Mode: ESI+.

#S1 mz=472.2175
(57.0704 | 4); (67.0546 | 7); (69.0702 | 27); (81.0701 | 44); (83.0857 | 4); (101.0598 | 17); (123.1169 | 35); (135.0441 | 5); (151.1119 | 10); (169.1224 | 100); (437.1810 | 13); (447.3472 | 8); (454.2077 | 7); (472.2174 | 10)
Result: Tentative composition C22H34NO10+. Another ion of the same compound would help confirm this. Eluted at 193 s.
Fragment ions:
m/z 472.2174 C22H34NO10+ precursor
m/z 454.2077 C22H32NO9+ loss of H2O
m/z 437.1810 C22H29O9+ loss of H2O + NH3
m/z 169.1224 C10H17O2+
m/z 151.1119 C10H15O+
m/z 135.0441 C8H7O2+
m/z 123.1169 C9H15+
m/z 101.0598 C5H9O2+
m/z 81.0701 C6H9+
m/z 69.0702 C5H9+
m/z 67.0546 C5H7+
m/z 57.0704 C4H9+

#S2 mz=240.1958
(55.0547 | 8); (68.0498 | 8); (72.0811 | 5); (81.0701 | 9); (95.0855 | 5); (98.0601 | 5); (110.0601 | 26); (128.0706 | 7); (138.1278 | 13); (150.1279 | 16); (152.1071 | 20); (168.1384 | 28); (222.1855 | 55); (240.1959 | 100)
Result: Composition C14H26NO2+; not identified further. Eluted at 261 s.
Fragment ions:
m/z 240.1959 C14H26NO2+ precursor
m/z 222.1855 C14H24NO+ loss of H2O
m/z 168.1384 C10H18NO+ loss of C4H8O
m/z 152.1071 C9H14NO+ loss of C5H12O
m/z 150.1279 C10H16N+ loss of C4H10O2
m/z 138.1278 C9H16N+
m/z 128.0706 C6H10NO2+
m/z 110.0601 C6H8NO+
m/z 98.0601 C5H8NO+
m/z 95.0855 C7H11+
m/z 81.0701 C6H9+
m/z 72.0811 C4H10N+
m/z 68.0498 C4H6N+
m/z 55.0547 C4H7+

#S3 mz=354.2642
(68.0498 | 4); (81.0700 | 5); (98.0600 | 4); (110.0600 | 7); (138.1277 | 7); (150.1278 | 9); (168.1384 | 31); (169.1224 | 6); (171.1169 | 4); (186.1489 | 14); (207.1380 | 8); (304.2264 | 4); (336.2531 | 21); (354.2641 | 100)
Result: Composition C20H36NO4+; not identified further. Eluted at 304 s.
Fragment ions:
m/z 354.2641 C20H36NO4+ precursor
m/z 336.2531 C20H34NO3+ loss of H2O
m/z 304.2264 C19H30NO2+ loss of CH6O2
m/z 207.1380 C13H19O2+
m/z 186.1489 C10H20NO2+
m/z 171.1169 C13H15+
m/z 169.1224 C10H17O2+
m/z 168.1384 C10H18NO+
m/z 150.1278 C10H16N+
m/z 138.1277 C9H16N+
m/z 110.0600 C6H8NO+
m/z 98.0600 C5H8NO+
m/z 81.0700 C6H9+
m/z 68.0498 C4H6N+

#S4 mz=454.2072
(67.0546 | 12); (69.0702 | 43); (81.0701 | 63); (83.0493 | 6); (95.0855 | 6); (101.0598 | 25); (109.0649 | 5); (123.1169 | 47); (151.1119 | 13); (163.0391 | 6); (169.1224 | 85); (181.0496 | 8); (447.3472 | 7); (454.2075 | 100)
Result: C22H32NO9+; most likely C22H28O9 as [M+NH4]+. No structure assigned. Eluted at 173 s.
Fragment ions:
m/z 454.2075 C22H32NO9+ precursor
m/z 181.0496 C9H9O4+
m/z 169.1224 C10H17O2+
m/z 163.0391 C9H7O3+
m/z 151.1119 C10H15O+
m/z 123.1169 C9H15+
m/z 109.0649 C7H9O+
m/z 101.0598 C5H9O2+
m/z 95.0855 C7H11+
m/z 83.0493 C5H7O+
m/z 81.0701 C6H9+
m/z 69.0702 C5H9+
m/z 67.0546 C5H7+

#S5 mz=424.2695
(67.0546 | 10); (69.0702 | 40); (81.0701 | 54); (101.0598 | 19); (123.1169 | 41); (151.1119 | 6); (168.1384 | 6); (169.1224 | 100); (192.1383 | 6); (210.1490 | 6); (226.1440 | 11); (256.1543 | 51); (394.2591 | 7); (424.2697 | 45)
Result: C23H38NO6+; most likely C23H37NO6 as [M+H]+. No structure assigned. Eluted at 305 s.
Fragment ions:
m/z 424.2697 C23H38NO6+ precursor
m/z 394.2591 C22H36NO5+ loss of CH2O
m/z 256.1543 C13H22NO4+
m/z 226.1440 C12H20NO3+
m/z 210.1490 C12H20NO2+
m/z 192.1383 C12H18NO+
m/z 169.1224 C10H17O2+
m/z 168.1384 C10H18NO+
m/z 151.1119 C10H15O+
m/z 123.1169 C9H15+
m/z 101.0598 C5H9O2+
m/z 81.0701 C6H9+
m/z 69.0702 C5H9+
m/z 67.0546 C5H7+

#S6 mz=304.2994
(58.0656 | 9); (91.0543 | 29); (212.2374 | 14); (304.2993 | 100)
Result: Benzododecinium, CCCCCCCCCCCC[N+](C)(C)Cc1ccccc1 or a close isomer (C21H38N, [M]+). Likely class: Benzene and substituted derivatives. Eluted at 307 s.
Fragment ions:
m/z 304.2993 C21H38N+ precursor
m/z 212.2374 C14H30N+ loss of C7H8
m/z 91.0543 C7H7+
m/z 58.0656 C3H8N+
Candidates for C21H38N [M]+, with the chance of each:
Benzododecinium, CCCCCCCCCCCC[N+](C)(C)Cc1ccccc1 0.97
none of these 0.03

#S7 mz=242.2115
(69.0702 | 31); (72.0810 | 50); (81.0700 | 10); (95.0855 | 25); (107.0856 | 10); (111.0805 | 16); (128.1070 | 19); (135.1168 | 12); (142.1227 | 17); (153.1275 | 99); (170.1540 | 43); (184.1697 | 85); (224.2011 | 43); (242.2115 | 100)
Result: Composition C14H28NO2+; not identified further. Eluted at 288 s.
Fragment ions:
m/z 242.2115 C14H28NO2+ precursor
m/z 224.2011 C14H26NO+ loss of H2O
m/z 184.1697 C11H22NO+ loss of C3H6O
m/z 170.1540 C10H20NO+ loss of C4H8O
m/z 153.1275 C10H17O+ loss of C4H11NO
m/z 142.1227 C8H16NO+
m/z 128.1070 C7H14NO+
m/z 111.0805 C7H11O+
m/z 107.0856 C8H11+
m/z 95.0855 C7H11+
m/z 81.0700 C6H9+
m/z 72.0810 C4H10N+
m/z 69.0702 C5H9+

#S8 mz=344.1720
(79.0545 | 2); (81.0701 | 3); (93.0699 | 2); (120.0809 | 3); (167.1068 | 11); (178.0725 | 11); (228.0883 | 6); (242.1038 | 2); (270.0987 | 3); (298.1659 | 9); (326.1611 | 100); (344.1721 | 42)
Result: Tentative composition C17H22N5O3+. Eluted at 206 s.
Fragment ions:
m/z 344.1721 C17H22N5O3+ precursor
m/z 326.1611 C17H20N5O2+ loss of H2O
m/z 298.1659 C16H20N5O+ loss of CH2O2
m/z 228.0883 C11H10N5O+
m/z 178.0725 C7H8N5O+
m/z 167.1068 C10H15O2+

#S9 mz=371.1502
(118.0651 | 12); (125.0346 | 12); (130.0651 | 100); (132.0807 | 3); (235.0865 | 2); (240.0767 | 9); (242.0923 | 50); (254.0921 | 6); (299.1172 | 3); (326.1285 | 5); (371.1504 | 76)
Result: C22H19N4O2+; most likely C22H18N4O2 as [M+H]+. No structure assigned. Likely class: Indoles and derivatives. Eluted at 195 s.
Fragment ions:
m/z 371.1504 C22H19N4O2+ precursor
m/z 326.1285 C21H16N3O+ loss of CH3NO
m/z 254.0921 C14H12N3O2+
m/z 242.0923 C13H12N3O2+
m/z 240.0767 C13H10N3O2+
m/z 130.0651 C9H8N+
m/z 125.0346 C5H5N2O2+
m/z 118.0651 C8H8N+
Candidates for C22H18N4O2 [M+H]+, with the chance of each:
OC1=NC(Cc2c[nH]c3ccccc23)C(O)=NC1=Cc1c[nH]c2ccccc12 (in silico) 0.13
Scequinadoline J, CC=C1NC(=O)C(Cc2c[nH]c3ccccc23)n2c1nc1ccccc1c2=O 0.03
O=C1NC(Cc2cc3ccccc3[nH]2)C(=O)NC1=Cc1c[nH]c2ccccc12 (in silico) 0.03
none of these 0.81

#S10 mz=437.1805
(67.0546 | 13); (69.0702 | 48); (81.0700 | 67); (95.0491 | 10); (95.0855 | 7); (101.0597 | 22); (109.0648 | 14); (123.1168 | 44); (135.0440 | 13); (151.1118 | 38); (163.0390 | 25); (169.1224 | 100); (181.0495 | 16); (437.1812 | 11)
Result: Tentative composition C22H29O9+. Eluted at 195 s.
Fragment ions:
m/z 437.1812 C22H29O9+ precursor
m/z 181.0495 C9H9O4+
m/z 169.1224 C10H17O2+
m/z 163.0390 C9H7O3+
m/z 151.1118 C10H15O+
m/z 135.0440 C8H7O2+
m/z 123.1168 C9H15+
m/z 109.0648 C7H9O+
m/z 101.0597 C5H9O2+
m/z 95.0855 C7H11+
m/z 95.0491 C6H7O+
m/z 81.0700 C6H9+
m/z 69.0702 C5H9+
m/z 67.0546 C5H7+

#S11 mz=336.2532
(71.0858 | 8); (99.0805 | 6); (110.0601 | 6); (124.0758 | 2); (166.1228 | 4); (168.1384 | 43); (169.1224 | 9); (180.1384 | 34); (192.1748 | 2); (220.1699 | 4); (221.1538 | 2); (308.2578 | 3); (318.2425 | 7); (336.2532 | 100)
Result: Composition C20H34NO3+; not identified further. Eluted at 307 s.
Fragment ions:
m/z 336.2532 C20H34NO3+ precursor
m/z 318.2425 C20H32NO2+ loss of H2O
m/z 308.2578 C19H34NO2+ loss of CO
m/z 221.1538 C14H21O2+
m/z 220.1699 C14H22NO+
m/z 192.1748 C13H22N+
m/z 180.1384 C11H18NO+
m/z 169.1224 C10H17O2+
m/z 168.1384 C10H18NO+
m/z 166.1228 C10H16NO+
m/z 124.0758 C7H10NO+
m/z 110.0601 C6H8NO+
m/z 99.0805 C6H11O+
m/z 71.0858 C5H11+

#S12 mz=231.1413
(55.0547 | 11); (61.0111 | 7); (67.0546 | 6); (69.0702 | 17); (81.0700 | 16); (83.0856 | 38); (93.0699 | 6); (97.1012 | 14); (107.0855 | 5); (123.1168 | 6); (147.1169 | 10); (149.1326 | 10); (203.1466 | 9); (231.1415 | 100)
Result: Composition C12H23O2S+; not identified further. Eluted at 202 s.
Fragment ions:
m/z 231.1415 C12H23O2S+ precursor
m/z 203.1466 C11H23OS+ loss of CO
m/z 149.1326 C11H17+ loss of CH6O2S
m/z 147.1169 C11H15+ loss of CH8O2S
m/z 123.1168 C9H15+
m/z 107.0855 C8H11+
m/z 97.1012 C7H13+
m/z 93.0699 C7H9+
m/z 83.0856 C6H11+
m/z 81.0700 C6H9+
m/z 69.0702 C5H9+
m/z 67.0546 C5H7+
m/z 61.0111 C2H5S+
m/z 55.0547 C4H7+

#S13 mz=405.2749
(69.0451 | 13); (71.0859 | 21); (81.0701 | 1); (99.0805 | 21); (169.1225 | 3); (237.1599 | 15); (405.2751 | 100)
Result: Tentative composition C23H37N2O4+. Eluted at 295 s.
Fragment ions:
m/z 405.2751 C23H37N2O4+ precursor
m/z 237.1599 C13H21N2O2+
m/z 169.1225 C10H17O2+
m/z 99.0805 C6H11O+
m/z 81.0701 C6H9+
m/z 71.0859 C5H11+
m/z 69.0451 C3H5N2+

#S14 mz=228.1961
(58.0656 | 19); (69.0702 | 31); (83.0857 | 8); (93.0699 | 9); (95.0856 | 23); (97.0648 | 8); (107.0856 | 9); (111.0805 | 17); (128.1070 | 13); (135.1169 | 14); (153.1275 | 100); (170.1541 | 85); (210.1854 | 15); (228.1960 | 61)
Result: C13H26NO2+; most likely C13H25NO2 as [M+H]+. No structure assigned. Eluted at 250 s.
Fragment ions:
m/z 228.1960 C13H26NO2+ precursor
m/z 210.1854 C13H24NO+ loss of H2O
m/z 170.1541 C10H20NO+ loss of C3H6O
m/z 153.1275 C10H17O+ loss of C3H9NO
m/z 135.1169 C10H15+ loss of C3H11NO2
m/z 128.1070 C7H14NO+
m/z 111.0805 C7H11O+
m/z 107.0856 C8H11+
m/z 97.0648 C6H9O+
m/z 95.0856 C7H11+
m/z 93.0699 C7H9+
m/z 83.0857 C6H11+
m/z 69.0702 C5H9+
m/z 58.0656 C3H8N+

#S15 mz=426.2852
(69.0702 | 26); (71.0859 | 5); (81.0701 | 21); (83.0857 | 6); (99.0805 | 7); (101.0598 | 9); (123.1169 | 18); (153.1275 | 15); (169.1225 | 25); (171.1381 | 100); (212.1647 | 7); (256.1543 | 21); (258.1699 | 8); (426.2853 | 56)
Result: Tentative composition C23H40NO6+. Eluted at 308 s.
Fragment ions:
m/z 426.2853 C23H40NO6+ precursor
m/z 258.1699 C13H24NO4+
m/z 256.1543 C13H22NO4+
m/z 212.1647 C12H22NO2+
m/z 171.1381 C10H19O2+
m/z 169.1225 C10H17O2+
m/z 153.1275 C10H17O+
m/z 123.1169 C9H15+
m/z 101.0598 C5H9O2+
m/z 99.0805 C6H11O+
m/z 83.0857 C6H11+
m/z 81.0701 C6H9+
m/z 71.0859 C5H11+
m/z 69.0702 C5H9+

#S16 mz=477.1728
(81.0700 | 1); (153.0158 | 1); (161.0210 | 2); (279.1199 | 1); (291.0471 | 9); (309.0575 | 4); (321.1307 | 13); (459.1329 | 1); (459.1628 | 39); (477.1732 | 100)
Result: C22H30NaO10+; most likely C22H30O10 as [M+Na]+. No structure assigned. Eluted at 197 s.
Fragment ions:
m/z 477.1732 C22H30NaO10+ precursor
m/z 459.1628 C22H28NaO9+ loss of H2O
m/z 321.1307 C15H22NaO6+
m/z 309.0575 C12H14NaO8+
m/z 291.0471 C12H12NaO7+
m/z 161.0210 C7H6NaO3+

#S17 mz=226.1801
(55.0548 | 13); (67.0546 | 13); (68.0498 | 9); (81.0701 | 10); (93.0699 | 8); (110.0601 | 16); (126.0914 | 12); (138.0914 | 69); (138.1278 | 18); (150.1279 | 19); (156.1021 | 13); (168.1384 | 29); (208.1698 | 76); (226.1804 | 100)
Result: Composition C13H24NO2+; not identified further. Eluted at 230 s.
Fragment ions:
m/z 226.1804 C13H24NO2+ precursor
m/z 208.1698 C13H22NO+ loss of H2O
m/z 168.1384 C10H18NO+ loss of C3H6O
m/z 156.1021 C8H14NO2+ loss of C5H10
m/z 150.1279 C10H16N+ loss of C3H8O2
m/z 138.1278 C9H16N+ loss of C4H8O2
m/z 138.0914 C8H12NO+ loss of C5H12O
m/z 126.0914 C7H12NO+
m/z 110.0601 C6H8NO+
m/z 93.0699 C7H9+
m/z 81.0701 C6H9+
m/z 68.0498 C4H6N+
m/z 67.0546 C5H7+
m/z 55.0548 C4H7+

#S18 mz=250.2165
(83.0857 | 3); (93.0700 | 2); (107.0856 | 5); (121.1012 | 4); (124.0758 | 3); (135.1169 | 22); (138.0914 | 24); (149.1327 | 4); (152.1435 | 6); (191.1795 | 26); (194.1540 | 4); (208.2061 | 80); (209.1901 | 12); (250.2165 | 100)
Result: Composition C16H28NO+; not identified further. Eluted at 277 s.
Fragment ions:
m/z 250.2165 C16H28NO+ precursor
m/z 209.1901 C14H25O+ loss of C2H3N
m/z 208.2061 C14H26N+ loss of C2H2O
m/z 194.1540 C12H20NO+ loss of C4H8
m/z 191.1795 C14H23+ loss of C2H5NO
m/z 152.1435 C10H18N+ loss of C6H10O
m/z 149.1327 C11H17+
m/z 138.0914 C8H12NO+
m/z 135.1169 C10H15+
m/z 121.1012 C9H13+
m/z 107.0856 C8H11+
m/z 83.0857 C6H11+

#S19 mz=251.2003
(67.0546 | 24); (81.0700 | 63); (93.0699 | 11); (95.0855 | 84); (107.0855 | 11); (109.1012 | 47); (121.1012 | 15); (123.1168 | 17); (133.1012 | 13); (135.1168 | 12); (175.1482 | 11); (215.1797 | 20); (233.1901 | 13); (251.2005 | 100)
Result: Composition C16H27O2+; not identified further. Likely class: Fatty Acyls. Eluted at 217 s.
Fragment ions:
m/z 251.2005 C16H27O2+ precursor
m/z 233.1901 C16H25O+ loss of H2O
m/z 215.1797 C16H23+ loss of 2 H2O
m/z 175.1482 C13H19+ loss of C3H8O2
m/z 135.1168 C10H15+
m/z 133.1012 C10H13+
m/z 123.1168 C9H15+
m/z 121.1012 C9H13+
m/z 109.1012 C8H13+
m/z 107.0855 C8H11+
m/z 95.0855 C7H11+
m/z 93.0699 C7H9+
m/z 81.0700 C6H9+
m/z 67.0546 C5H7+

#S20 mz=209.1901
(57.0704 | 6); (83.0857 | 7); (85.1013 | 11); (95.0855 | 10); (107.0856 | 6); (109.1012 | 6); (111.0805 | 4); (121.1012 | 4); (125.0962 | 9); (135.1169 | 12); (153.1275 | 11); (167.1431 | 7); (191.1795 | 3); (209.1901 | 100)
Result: Composition C14H25O+; not identified further. Eluted at 277 s.
Fragment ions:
m/z 209.1901 C14H25O+ precursor
m/z 191.1795 C14H23+ loss of H2O
m/z 167.1431 C11H19O+ loss of C3H6
m/z 153.1275 C10H17O+ loss of C4H8
m/z 135.1169 C10H15+ loss of C4H10O
m/z 125.0962 C8H13O+ loss of C6H12
m/z 121.1012 C9H13+ loss of C5H12O
m/z 111.0805 C7H11O+ loss of C7H14
m/z 109.1012 C8H13+
m/z 107.0856 C8H11+
m/z 95.0855 C7H11+
m/z 85.1013 C6H13+
m/z 83.0857 C6H11+
m/z 57.0704 C4H9+
Candidates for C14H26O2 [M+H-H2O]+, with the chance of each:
2,4,7,9-Tetramethyl-5-decyne-4,7-diol, CC(C)CC(C)(O)C#CC(C)(O)CC(C)C 0.30
none of these 0.70

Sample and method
Organism or sample type: Methylobacter tundripaludum
Mass spectrometer: Q-Exactive
Preparation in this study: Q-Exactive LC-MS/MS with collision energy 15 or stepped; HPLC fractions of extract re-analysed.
Method: stepped collision energy
Dataset: Methylobacter Natural Product Discovery
Repository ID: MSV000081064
